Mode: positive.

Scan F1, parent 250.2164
{"ions": {"61.0435": 1,"96.0447": [3, "C5H6NO+ (loss of C11H22)"],"110.0601": [10, "C6H8NO+ (loss of C10H20)"],"122.0604": [2, "C7H8NO+ (loss of C9H20)"],"212.1178": 1,"222.1851": [5, "C14H24NO+ (loss of C2H4)"],"222.2195": [2, "C15H28N+ (loss of CO)"],"232.1702": 1,"232.2050": [2, "C16H26N+ (loss of H2O)"],"245.9754": 1,"250.2158": [100, "precursor"]}}
Best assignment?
Ion C16H28NO+, likely [M+H]+ of C16H27NO; structure open. Estimated probability 0.83. Eluted at 3049 s.

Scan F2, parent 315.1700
{"ions": {"90.9390": 5,"91.8773": 6,"132.1528": 5,"143.0723": 7,"159.9962": 26,"198.1272": [16, "C14H16N+ (loss of C4H7NO3)"],"200.0703": [56, "C12H10NO2+ (loss of C6H13NO)"],"227.1538": [7, "C15H19N2+ (loss of C3H4O3)"],"243.0402": 5,"256.1321": [34, "C16H18NO2+ (loss of C2H5NO)"],"259.1070": [100, "C14H15N2O3+ (loss of C4H8)"],"269.1642": [6, "C17H21N2O+ (loss of CH2O2)"]}}
Which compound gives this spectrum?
Ion C18H23N2O3+, likely [M+H]+ of C18H22N2O3; structure open. Estimated probability 0.99. Eluted at 3051 s.
Possible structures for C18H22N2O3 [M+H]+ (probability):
CC(=O)NC(Cc1c[nH]c2c(CC=C(C)C)cccc12)C(=O)O (in silico): 6%
CC(=O)NC(Cc1c[nH]c2cc(CC=C(C)C)ccc12)C(=O)O: 5%
none of these: 89%

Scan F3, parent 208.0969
{"ions": {"84.9603": 4,"120.0807": [100, "C8H10N+ phenylalanine immonium"],"136.0761": 3,"148.0759": 3,"149.0600": [5, "C9H9O2+ (piece *C(Cc1ccccc1)C(=O)O)"],"162.0915": [10, "C10H12NO+ (loss of CH2O2)"],"166.0858": [29, "C9H12NO2+ (loss of C2H2O)"]}}
What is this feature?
C11H13NO3, seen as [M+H]+. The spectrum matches N-acetylphenylalanine, CC(=O)NC(Cc1ccccc1)C(=O)O (MSI level 2). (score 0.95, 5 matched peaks). Eluted at 3051 s.

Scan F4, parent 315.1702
{"ions": {"91.8840": 4,"159.9968": 14,"198.1277": [11, "C14H16N+ (loss of C4H7NO3)"],"200.0702": [49, "C12H10NO2+ (loss of C6H13NO)"],"201.1018": 4,"256.1331": [36, "C16H18NO2+ (loss of C2H5NO)"],"259.1070": [100, "C14H15N2O3+ (loss of C4H8)"],"269.1640": [8, "C17H21N2O+ (loss of CH2O2)"],"288.9452": 4}}
What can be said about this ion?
Ion C18H23N2O3+, likely [M+H]+ of C18H22N2O3; structure open. Estimated probability 0.99. Eluted at 3052 s.
Possible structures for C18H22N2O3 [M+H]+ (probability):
CC(=O)NC(Cc1c[nH]c2c(CC=C(C)C)cccc12)C(=O)O (in silico): 6%
CC(=O)NC(Cc1c[nH]c2cc(CC=C(C)C)ccc12)C(=O)O: 5%
none of these: 89%

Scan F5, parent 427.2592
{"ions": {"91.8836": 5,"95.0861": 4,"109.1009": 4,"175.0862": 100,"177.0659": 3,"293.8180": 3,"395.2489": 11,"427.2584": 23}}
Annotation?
Unknown. Eluted at 3052 s.

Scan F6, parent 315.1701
{"ions": {"143.0726": 5,"159.9968": 11,"198.1275": [9, "C14H16N+ (loss of C4H7NO3)"],"200.0703": [43, "C12H10NO2+ (loss of C6H13NO)"],"217.0975": 4,"227.1531": [7, "C15H19N2+ (loss of C3H4O3)"],"238.1211": 3,"255.1473": [7, "C16H19N2O+ (loss of C2H4O2)"],"256.1323": [33, "C16H18NO2+ (loss of C2H5NO)"],"259.1070": [100, "C14H15N2O3+ (loss of C4H8)"],"269.1639": [7, "C17H21N2O+ (loss of CH2O2)"]}}
Best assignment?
Ion C18H23N2O3+, likely [M+H]+ of C18H22N2O3; structure open. Estimated probability 1.00. Eluted at 3053 s.
Possible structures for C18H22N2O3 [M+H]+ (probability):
CC(=O)NC(Cc1c[nH]c2c(CC=C(C)C)cccc12)C(=O)O (in silico): 6%
CC(=O)NC(Cc1c[nH]c2cc(CC=C(C)C)ccc12)C(=O)O: 5%
none of these: 89%

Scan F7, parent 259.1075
{"ions": {"55.9980": 5,"66.8937": 5,"118.0724": 6,"130.0651": [7, "C9H8N+ (loss of C5H7NO3)"],"143.0725": 100,"156.0802": [36, "C11H10N+ (loss of C3H5NO3)"],"169.0759": [8, "C11H9N2+ (loss of C3H6O3)"],"173.1070": [20, "C11H13N2+ (loss of C3H2O3)"],"200.0705": [31, "C12H10NO2+ (loss of C2H5NO)"],"217.0965": [20, "C12H13N2O2+ (loss of C2H2O)"],"259.1064": [81, "precursor"]}}
What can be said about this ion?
Ion C14H15N2O3+, likely [M+H]+ of C14H14N2O3; structure open. Estimated probability 0.98. Eluted at 3053 s.
Possible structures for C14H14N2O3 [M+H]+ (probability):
2-acetamido-3-quinolin-6-ylpropanoic acid, CC(=O)NC(Cc1ccc2ncccc2c1)C(=O)O: 20%
2-acetamido-3-quinolin-3-ylpropanoic acid, CC(=O)NC(Cc1cnc2ccccc2c1)C(=O)O: 6%
none of these: 74%

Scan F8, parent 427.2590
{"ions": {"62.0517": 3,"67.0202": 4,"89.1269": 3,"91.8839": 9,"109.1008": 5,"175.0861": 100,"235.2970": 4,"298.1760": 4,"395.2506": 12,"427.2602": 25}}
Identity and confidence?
Unknown. Eluted at 3054 s.

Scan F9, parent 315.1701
{"ions": {"143.0732": 7,"156.0811": [5, "C11H10N+ (loss of C7H13NO3)"],"159.9974": 9,"182.0601": 4,"198.1271": [15, "C14H16N+ (loss of C4H7NO3)"],"200.0701": [52, "C12H10NO2+ (loss of C6H13NO)"],"213.1010": 3,"217.0973": [5, "C12H13N2O2+ (loss of C6H10O)"],"227.1531": 4,"238.1233": 4,"255.1485": [6, "C16H19N2O+ (loss of C2H4O2)"],"256.1326": [39, "C16H18NO2+ (loss of C2H5NO)"],"259.1070": [100, "C14H15N2O3+ (loss of C4H8)"],"269.1633": [11, "C17H21N2O+ (loss of CH2O2)"],"315.1686": [3, "precursor"]}}
What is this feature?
Ion C18H23N2O3+, likely [M+H]+ of C18H22N2O3; structure open. Estimated probability 1.00. Eluted at 3054 s.
Possible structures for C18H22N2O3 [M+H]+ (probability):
CC(=O)NC(Cc1c[nH]c2c(CC=C(C)C)cccc12)C(=O)O (in silico): 6%
CC(=O)NC(Cc1c[nH]c2cc(CC=C(C)C)ccc12)C(=O)O: 5%
none of these: 89%

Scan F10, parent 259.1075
{"ions": {"74.9802": 5,"88.0267": 4,"130.0654": [6, "C9H8N+ (loss of C5H7NO3)"],"143.0726": 100,"145.1746": 4,"156.0805": [40, "C11H10N+ (loss of C3H5NO3)"],"171.0912": [12, "C11H11N2+ (loss of C3H4O3)"],"173.1067": [16, "C11H13N2+ (loss of C3H2O3)"],"200.0697": [41, "C12H10NO2+ (loss of C2H5NO)"],"215.1171": [11, "C13H15N2O+ (loss of CO2)"],"217.0965": [23, "C12H13N2O2+ (loss of C2H2O)"],"259.1067": [83, "precursor"]}}
Which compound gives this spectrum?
Ion C14H15N2O3+, likely [M+H]+ of C14H14N2O3; structure open. Class: Carboxylic acids and derivatives. Estimated probability 1.00. Eluted at 3055 s.
Possible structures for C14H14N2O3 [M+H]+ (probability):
2-acetamido-3-quinolin-6-ylpropanoic acid, CC(=O)NC(Cc1ccc2ncccc2c1)C(=O)O: 20%
2-acetamido-3-quinolin-3-ylpropanoic acid, CC(=O)NC(Cc1cnc2ccccc2c1)C(=O)O: 6%
none of these: 74%

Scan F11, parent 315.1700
{"ions": {"143.0727": 7,"156.0803": 4,"159.9967": 5,"182.0594": 4,"198.1272": [15, "C14H16N+ (loss of C4H7NO3)"],"200.0700": [52, "C12H10NO2+ (loss of C6H13NO)"],"201.1015": 3,"217.0962": [5, "C12H13N2O2+ (loss of C6H10O)"],"227.1538": [5, "C15H19N2+ (loss of C3H4O3)"],"255.1482": [6, "C16H19N2O+ (loss of C2H4O2)"],"256.1323": [37, "C16H18NO2+ (loss of C2H5NO)"],"259.1071": [100, "C14H15N2O3+ (loss of C4H8)"],"269.1642": [9, "C17H21N2O+ (loss of CH2O2)"]}}
What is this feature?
Ion C18H23N2O3+, likely [M+H]+ of C18H22N2O3; structure open. Estimated probability 1.00. Eluted at 3056 s.
Possible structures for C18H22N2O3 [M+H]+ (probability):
CC(=O)NC(Cc1c[nH]c2c(CC=C(C)C)cccc12)C(=O)O (in silico): 6%
CC(=O)NC(Cc1c[nH]c2cc(CC=C(C)C)ccc12)C(=O)O: 5%
none of these: 89%

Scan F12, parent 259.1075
{"ions": {"143.0727": 100,"156.0805": [37, "C11H10N+ (loss of C3H5NO3)"],"169.0753": 4,"171.0916": [14, "C11H11N2+ (loss of C3H4O3)"],"173.1071": [12, "C11H13N2+ (loss of C3H2O3)"],"199.0845": 4,"200.0703": [40, "C12H10NO2+ (loss of C2H5NO)"],"215.1174": [10, "C13H15N2O+ (loss of CO2)"],"217.0965": [22, "C12H13N2O2+ (loss of C2H2O)"],"259.1070": [77, "precursor"]}}
What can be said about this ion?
Ion C14H15N2O3+, likely [M+H]+ of C14H14N2O3; structure open. Class: Carboxylic acids and derivatives. Estimated probability 1.00. Eluted at 3056 s.
Possible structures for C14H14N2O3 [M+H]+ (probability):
2-acetamido-3-quinolin-6-ylpropanoic acid, CC(=O)NC(Cc1ccc2ncccc2c1)C(=O)O: 20%
2-acetamido-3-quinolin-3-ylpropanoic acid, CC(=O)NC(Cc1cnc2ccccc2c1)C(=O)O: 6%
none of these: 74%

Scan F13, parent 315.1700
{"ions": {"143.0724": 8,"156.0811": 4,"159.9975": 4,"171.0909": 3,"182.0602": 3,"198.1271": [16, "C14H16N+ (loss of C4H7NO3)"],"200.0700": [57, "C12H10NO2+ (loss of C6H13NO)"],"213.1021": [4, "C13H13N2O+ (loss of C5H10O2)"],"217.0971": [4, "C12H13N2O2+ (loss of C6H10O)"],"227.1543": [5, "C15H19N2+ (loss of C3H4O3)"],"238.1234": 4,"255.1494": [4, "C16H19N2O+ (loss of C2H4O2)"],"256.1322": [33, "C16H18NO2+ (loss of C2H5NO)"],"259.1069": [100, "C14H15N2O3+ (loss of C4H8)"],"269.1645": [10, "C17H21N2O+ (loss of CH2O2)"]}}
Which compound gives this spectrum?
Ion C18H23N2O3+, likely [M+H]+ of C18H22N2O3; structure open. Estimated probability 1.00. Eluted at 3057 s.
Possible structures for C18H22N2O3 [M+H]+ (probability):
CC(=O)NC(Cc1c[nH]c2c(CC=C(C)C)cccc12)C(=O)O (in silico): 6%
CC(=O)NC(Cc1c[nH]c2cc(CC=C(C)C)ccc12)C(=O)O: 5%
none of these: 89%

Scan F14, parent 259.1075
{"ions": {"130.0653": [5, "C9H8N+ (loss of C5H7NO3)"],"143.0727": 100,"144.0809": 3,"156.0802": [46, "C11H10N+ (loss of C3H5NO3)"],"171.0909": [9, "C11H11N2+ (loss of C3H4O3)"],"173.1068": [13, "C11H13N2+ (loss of C3H2O3)"],"200.0702": [35, "C12H10NO2+ (loss of C2H5NO)"],"201.0533": 3,"215.1174": [11, "C13H15N2O+ (loss of CO2)"],"217.0966": [23, "C12H13N2O2+ (loss of C2H2O)"],"259.1067": [82, "precursor"]}}
Identity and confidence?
Ion C14H15N2O3+, likely [M+H]+ of C14H14N2O3; structure open. Estimated probability 1.00. Eluted at 3057 s.
Possible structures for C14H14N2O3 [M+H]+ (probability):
2-acetamido-3-quinolin-6-ylpropanoic acid, CC(=O)NC(Cc1ccc2ncccc2c1)C(=O)O: 20%
2-acetamido-3-quinolin-3-ylpropanoic acid, CC(=O)NC(Cc1cnc2ccccc2c1)C(=O)O: 6%
none of these: 74%

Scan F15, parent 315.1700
{"ions": {"143.0729": 6,"156.0811": [4, "C11H10N+ (loss of C7H13NO3)"],"198.1272": [15, "C14H16N+ (loss of C4H7NO3)"],"200.0701": [52, "C12H10NO2+ (loss of C6H13NO)"],"217.0964": 4,"227.1545": [7, "C15H19N2+ (loss of C3H4O3)"],"238.1226": [5, "C16H16NO+ (loss of C2H7NO2)"],"255.1490": [5, "C16H19N2O+ (loss of C2H4O2)"],"256.1324": [34, "C16H18NO2+ (loss of C2H5NO)"],"259.1070": [100, "C14H15N2O3+ (loss of C4H8)"],"269.1643": [9, "C17H21N2O+ (loss of CH2O2)"]}}
Which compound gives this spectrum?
Ion C18H23N2O3+, likely [M+H]+ of C18H22N2O3; structure open. Estimated probability 1.00. Eluted at 3058 s.
Possible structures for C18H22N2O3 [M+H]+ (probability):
CC(=O)NC(Cc1c[nH]c2c(CC=C(C)C)cccc12)C(=O)O (in silico): 6%
CC(=O)NC(Cc1c[nH]c2cc(CC=C(C)C)ccc12)C(=O)O: 5%
none of these: 89%

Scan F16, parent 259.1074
{"ions": {"143.0726": 100,"144.0802": 3,"156.0806": [45, "C11H10N+ (loss of C3H5NO3)"],"171.0912": [11, "C11H11N2+ (loss of C3H4O3)"],"173.1071": [15, "C11H13N2+ (loss of C3H2O3)"],"200.0702": [35, "C12H10NO2+ (loss of C2H5NO)"],"213.1026": 3,"215.1172": [9, "C13H15N2O+ (loss of CO2)"],"217.0967": [26, "C12H13N2O2+ (loss of C2H2O)"],"259.1070": [75, "precursor"]}}
What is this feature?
Composition C14H15N2O3+; not identified further. Estimated probability 1.00. Eluted at 3058 s.

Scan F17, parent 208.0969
{"ions": {"84.9603": 4,"91.8771": 6,"120.0808": [100, "C8H10N+ phenylalanine immonium"],"136.0758": 6,"162.0912": [12, "C10H12NO+ (loss of CH2O2)"],"166.0860": [25, "C9H12NO2+ (loss of C2H2O)"]}}
Identity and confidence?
[M+H]+, C11H13NO3, CC(=O)NC(Cc1ccccc1)C(=O)O, N-acetylphenylalanine [level 2]. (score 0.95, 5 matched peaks). Eluted at 3059 s.

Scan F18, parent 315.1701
{"ions": {"143.0725": 7,"156.0805": 3,"198.1275": [11, "C14H16N+ (loss of C4H7NO3)"],"200.0701": [52, "C12H10NO2+ (loss of C6H13NO)"],"217.0965": [4, "C12H13N2O2+ (loss of C6H10O)"],"227.1540": [5, "C15H19N2+ (loss of C3H4O3)"],"238.1221": 3,"255.1481": [5, "C16H19N2O+ (loss of C2H4O2)"],"256.1325": [36, "C16H18NO2+ (loss of C2H5NO)"],"259.1070": [100, "C14H15N2O3+ (loss of C4H8)"],"269.1645": [8, "C17H21N2O+ (loss of CH2O2)"]}}
What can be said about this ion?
Ion C18H23N2O3+, likely [M+H]+ of C18H22N2O3; structure open. Estimated probability 1.00. Eluted at 3060 s.
Possible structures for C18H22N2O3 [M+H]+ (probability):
CC(=O)NC(Cc1c[nH]c2c(CC=C(C)C)cccc12)C(=O)O (in silico): 6%
CC(=O)NC(Cc1c[nH]c2cc(CC=C(C)C)ccc12)C(=O)O: 5%
none of these: 89%

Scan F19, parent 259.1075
{"ions": {"130.0649": 4,"143.0726": 100,"156.0805": [39, "C11H10N+ (loss of C3H5NO3)"],"171.0910": [8, "C11H11N2+ (loss of C3H4O3)"],"172.0997": 3,"173.1075": [15, "C11H13N2+ (loss of C3H2O3)"],"199.0861": 4,"200.0699": [38, "C12H10NO2+ (loss of C2H5NO)"],"215.1174": [12, "C13H15N2O+ (loss of CO2)"],"217.0970": [23, "C12H13N2O2+ (loss of C2H2O)"],"259.1066": [77, "precursor"]}}
What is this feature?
Composition C14H15N2O3+; not identified further. Class: Carboxylic acids and derivatives. Estimated probability 1.00. Eluted at 3060 s.

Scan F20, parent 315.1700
{"ions": {"143.0724": 7,"159.9975": 3,"198.1273": [13, "C14H16N+ (loss of C4H7NO3)"],"200.0701": [59, "C12H10NO2+ (loss of C6H13NO)"],"213.1021": 3,"217.0962": [5, "C12H13N2O2+ (loss of C6H10O)"],"227.1548": [5, "C15H19N2+ (loss of C3H4O3)"],"238.1237": 3,"255.1506": 4,"256.1325": [34, "C16H18NO2+ (loss of C2H5NO)"],"259.1071": [100, "C14H15N2O3+ (loss of C4H8)"],"269.1651": [10, "C17H21N2O+ (loss of CH2O2)"]}}
Annotation?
Ion C18H23N2O3+, likely [M+H]+ of C18H22N2O3; structure open. Estimated probability 1.00. Eluted at 3061 s.
Possible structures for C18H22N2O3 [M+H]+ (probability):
CC(=O)NC(Cc1c[nH]c2c(CC=C(C)C)cccc12)C(=O)O (in silico): 6%
CC(=O)NC(Cc1c[nH]c2cc(CC=C(C)C)ccc12)C(=O)O: 5%
none of these: 89%

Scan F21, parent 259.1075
{"ions": {"130.0652": 4,"143.0726": 100,"156.0805": [44, "C11H10N+ (loss of C3H5NO3)"],"171.0916": [9, "C11H11N2+ (loss of C3H4O3)"],"173.1077": [14, "C11H13N2+ (loss of C3H2O3)"],"199.0856": 4,"200.0701": [34, "C12H10NO2+ (loss of C2H5NO)"],"215.1179": [10, "C13H15N2O+ (loss of CO2)"],"217.0968": [23, "C12H13N2O2+ (loss of C2H2O)"],"259.1069": [68, "precursor"]}}
Which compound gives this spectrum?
Composition C14H15N2O3+; not identified further. Estimated probability 1.00. Eluted at 3061 s.

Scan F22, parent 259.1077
{"ions": {"130.0649": 4,"143.0726": 100,"156.0804": [43, "C11H10N+ (loss of C3H5NO3)"],"171.0912": [11, "C11H11N2+ (loss of C3H4O3)"],"173.1067": [14, "C11H13N2+ (loss of C3H2O3)"],"200.0701": [32, "C12H10NO2+ (loss of C2H5NO)"],"215.1182": [8, "C13H15N2O+ (loss of CO2)"],"217.0970": [20, "C12H13N2O2+ (loss of C2H2O)"],"259.1068": [80, "precursor"]}}
Identity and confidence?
Composition C14H15N2O3+; not identified further. Estimated probability 1.00. Eluted at 3063 s.

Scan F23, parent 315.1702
{"ions": {"143.0728": 5,"156.0811": 3,"159.9977": 3,"198.1272": [15, "C14H16N+ (loss of C4H7NO3)"],"200.0701": [59, "C12H10NO2+ (loss of C6H13NO)"],"217.0969": [5, "C12H13N2O2+ (loss of C6H10O)"],"227.1544": [5, "C15H19N2+ (loss of C3H4O3)"],"238.1231": 3,"255.1497": [4, "C16H19N2O+ (loss of C2H4O2)"],"256.1325": [40, "C16H18NO2+ (loss of C2H5NO)"],"259.1071": [100, "C14H15N2O3+ (loss of C4H8)"],"269.1645": [9, "C17H21N2O+ (loss of CH2O2)"]}}
What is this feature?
Ion C18H23N2O3+, likely [M+H]+ of C18H22N2O3; structure open. Estimated probability 1.00. Eluted at 3063 s.
Possible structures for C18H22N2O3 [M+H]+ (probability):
CC(=O)NC(Cc1c[nH]c2c(CC=C(C)C)cccc12)C(=O)O (in silico): 6%
CC(=O)NC(Cc1c[nH]c2cc(CC=C(C)C)ccc12)C(=O)O: 5%
none of these: 89%

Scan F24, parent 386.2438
{"ions": {"59.0373": 6,"124.1121": [20, "C8H14N+"],"128.0474": 7,"215.1188": [7, "C13H15N2O+ (loss of C9H17NO2)"],"216.8557": 7,"313.2270": [75, "C20H29N2O+ (loss of C2H3NO2)"],"341.2207": [19, "C21H29N2O2+ (loss of CH3NO)"],"358.2480": [100, "C21H32N3O2+ (loss of CO)"],"368.2345": [19, "C22H30N3O2+ (loss of H2O)"],"386.2423": [77, "precursor"]}}
Which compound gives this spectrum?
Ion C22H32N3O3+, likely [M+H]+ of C22H31N3O3; structure open. Class: Carboxylic acids and derivatives. Estimated probability 0.97. Eluted at 3064 s.

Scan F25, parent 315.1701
{"ions": {"143.0726": 7,"156.0810": 3,"198.1275": [13, "C14H16N+ (loss of C4H7NO3)"],"200.0701": [51, "C12H10NO2+ (loss of C6H13NO)"],"217.0961": 4,"227.1531": [6, "C15H19N2+ (loss of C3H4O3)"],"238.1215": 3,"255.1484": 4,"256.1325": [40, "C16H18NO2+ (loss of C2H5NO)"],"259.1070": [100, "C14H15N2O3+ (loss of C4H8)"],"269.1648": [8, "C17H21N2O+ (loss of CH2O2)"]}}
Annotation?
Ion C18H23N2O3+, likely [M+H]+ of C18H22N2O3; structure open. Estimated probability 1.00. Eluted at 3065 s.
Possible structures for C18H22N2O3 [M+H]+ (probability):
CC(=O)NC(Cc1c[nH]c2c(CC=C(C)C)cccc12)C(=O)O (in silico): 6%
CC(=O)NC(Cc1c[nH]c2cc(CC=C(C)C)ccc12)C(=O)O: 5%
none of these: 89%

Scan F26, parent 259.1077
{"ions": {"130.0650": 3,"143.0726": 100,"156.0804": [44, "C11H10N+ (loss of C3H5NO3)"],"169.0757": 3,"171.0916": [9, "C11H11N2+ (loss of C3H4O3)"],"173.1070": [11, "C11H13N2+ (loss of C3H2O3)"],"199.0856": 3,"200.0701": [35, "C12H10NO2+ (loss of C2H5NO)"],"215.1168": [8, "C13H15N2O+ (loss of CO2)"],"217.0969": [22, "C12H13N2O2+ (loss of C2H2O)"],"241.0961": 3,"259.1069": [72, "precursor"]}}
What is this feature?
Composition C14H15N2O3+; not identified further. Estimated probability 1.00. Eluted at 3065 s.

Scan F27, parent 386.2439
{"ions": {"147.1522": 6,"150.9398": 6,"215.1169": [9, "C13H15N2O+ (loss of C9H17NO2)"],"229.1320": [7, "C14H17N2O+ (loss of C8H15NO2)"],"300.1192": 7,"310.2589": 6,"313.2262": [70, "C20H29N2O+ (loss of C2H3NO2)"],"341.2226": [17, "C21H29N2O2+ (loss of CH3NO)"],"358.2478": [100, "C21H32N3O2+ (loss of CO)"],"368.2327": [12, "C22H30N3O2+ (loss of H2O)"],"386.2436": [63, "precursor"]}}
Identity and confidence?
Ion C22H32N3O3+, likely [M+H]+ of C22H31N3O3; structure open. Estimated probability 0.96. Eluted at 3066 s.

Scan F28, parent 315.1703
{"ions": {"143.0726": 8,"156.0807": 4,"159.9973": 4,"182.0593": [4, "C12H8NO+ (loss of C6H15NO2)"],"198.1274": [16, "C14H16N+ (loss of C4H7NO3)"],"200.0700": [50, "C12H10NO2+ (loss of C6H13NO)"],"217.0968": [4, "C12H13N2O2+ (loss of C6H10O)"],"227.1525": [6, "C15H19N2+ (loss of C3H4O3)"],"255.1483": 3,"256.1326": [33, "C16H18NO2+ (loss of C2H5NO)"],"259.1070": [100, "C14H15N2O3+ (loss of C4H8)"],"269.1632": [9, "C17H21N2O+ (loss of CH2O2)"]}}
What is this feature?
Ion C18H23N2O3+, likely [M+H]+ of C18H22N2O3; structure open. Estimated probability 1.00. Eluted at 3066 s.
Possible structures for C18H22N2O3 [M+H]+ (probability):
CC(=O)NC(Cc1c[nH]c2c(CC=C(C)C)cccc12)C(=O)O (in silico): 6%
CC(=O)NC(Cc1c[nH]c2cc(CC=C(C)C)ccc12)C(=O)O: 5%
none of these: 89%

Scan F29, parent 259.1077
{"ions": {"130.0652": [6, "C9H8N+ (loss of C5H7NO3)"],"143.0726": 100,"144.0800": [4, "C10H10N+ (loss of C4H5NO3)"],"156.0805": [40, "C11H10N+ (loss of C3H5NO3)"],"171.0909": [5, "C11H11N2+ (loss of C3H4O3)"],"173.1066": [11, "C11H13N2+ (loss of C3H2O3)"],"199.0855": [6, "C12H11N2O+ (loss of C2H4O2)"],"200.0699": [33, "C12H10NO2+ (loss of C2H5NO)"],"201.0552": 3,"215.1168": [9, "C13H15N2O+ (loss of CO2)"],"217.0967": [21, "C12H13N2O2+ (loss of C2H2O)"],"259.1067": [81, "precursor"]}}
Identity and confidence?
Composition C14H15N2O3+; not identified further. Estimated probability 1.00. Eluted at 3067 s.

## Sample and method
Species: Streptomyces coelicolor
Mass spectrometer: Diones UltiMate 3000
Preparation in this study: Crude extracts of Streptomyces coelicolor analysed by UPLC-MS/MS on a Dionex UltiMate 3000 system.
Data set: Streptomyces data August 2019
